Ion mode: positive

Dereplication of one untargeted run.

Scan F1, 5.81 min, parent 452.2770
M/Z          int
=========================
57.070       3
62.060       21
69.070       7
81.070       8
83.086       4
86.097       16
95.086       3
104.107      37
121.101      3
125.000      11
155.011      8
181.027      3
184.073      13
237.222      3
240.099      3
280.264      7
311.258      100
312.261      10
Ion formula C21H43NO7P+; adduct and structure open. Likely class: Glycerophospholipids.
Fragment ions: m/z 311.258 C19H35O3+ (loss of C2H8NO4P); m/z 280.264 C18H34NO+ (loss of C3H9O6P); m/z 184.073 C5H15NO4P+; m/z 155.011 C3H8O5P+; m/z 125.000 C2H6O4P+; m/z 104.107 C5H14NO+; m/z 86.097 C5H12N+; m/z 81.070 C6H9+; m/z 69.070 C5H9+; m/z 62.060 C2H8NO+

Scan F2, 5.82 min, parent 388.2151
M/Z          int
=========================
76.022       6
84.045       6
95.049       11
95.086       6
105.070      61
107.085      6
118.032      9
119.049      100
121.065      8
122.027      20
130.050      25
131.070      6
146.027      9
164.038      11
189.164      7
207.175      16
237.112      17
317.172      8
Formula only (level 4): C19H33NO5S, [M+H]+.
Fragment ions: m/z 237.112 C13H17O4+ (loss of C6H17NOS); m/z 207.175 C14H23O+ (loss of C5H11NO4S); m/z 189.164 C14H21+ (loss of C5H13NO5S); m/z 164.038 C5H10NO3S+; m/z 146.027 C5H8NO2S+; m/z 131.070 C6H11O3+; m/z 130.050 C5H8NO3+; m/z 122.027 C3H8NO2S+; m/z 121.065 C8H9O+; m/z 119.049 C8H7O+; m/z 118.032 C4H8NOS+; m/z 107.085 C8H11+; m/z 105.070 C8H9+; m/z 95.086 C7H11+; m/z 95.049 C6H7O+; m/z 84.045 C4H6NO+; m/z 76.022 C2H6NS+

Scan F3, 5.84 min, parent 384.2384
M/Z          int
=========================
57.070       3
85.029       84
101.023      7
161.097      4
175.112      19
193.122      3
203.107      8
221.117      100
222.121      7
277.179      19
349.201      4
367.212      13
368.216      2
Best ion formula, uncertain: C20H34NO6+.
Fragment ions: m/z 367.212 C20H31O6+ (loss of NH3); m/z 349.201 C20H29O5+ (loss of H2O + NH3); m/z 277.179 C17H25O3+ (loss of C3H9NO3); m/z 221.117 C13H17O3+ (loss of C7H17NO3); m/z 203.107 C13H15O2+ (loss of C7H19NO4); m/z 175.112 C12H15O+; m/z 161.097 C11H13O+; m/z 101.023 C4H5O3+; m/z 85.029 C4H5O2+

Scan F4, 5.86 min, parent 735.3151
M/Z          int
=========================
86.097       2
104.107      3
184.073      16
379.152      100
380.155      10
Unknown.

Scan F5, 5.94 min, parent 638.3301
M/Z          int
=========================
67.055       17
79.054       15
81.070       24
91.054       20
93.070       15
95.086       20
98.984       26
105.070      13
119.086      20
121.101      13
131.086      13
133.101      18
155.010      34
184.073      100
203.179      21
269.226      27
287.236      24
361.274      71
Ion formula C29H53NO12P+; adduct and structure open. Likely class: Glycerophospholipids.
Fragment ions: m/z 361.274 C23H37O3+; m/z 287.236 C20H31O+; m/z 269.226 C20H29+; m/z 203.179 C15H23+; m/z 184.073 C5H15NO4P+; m/z 155.010 C3H8O5P+; m/z 133.101 C10H13+; m/z 131.086 C10H11+; m/z 121.101 C9H13+; m/z 119.086 C9H11+; m/z 105.070 C8H9+; m/z 98.984 H4O4P+; m/z 95.086 C7H11+; m/z 93.070 C7H9+; m/z 91.054 C7H7+; m/z 81.070 C6H9+; m/z 79.054 C6H7+; m/z 67.055 C5H7+
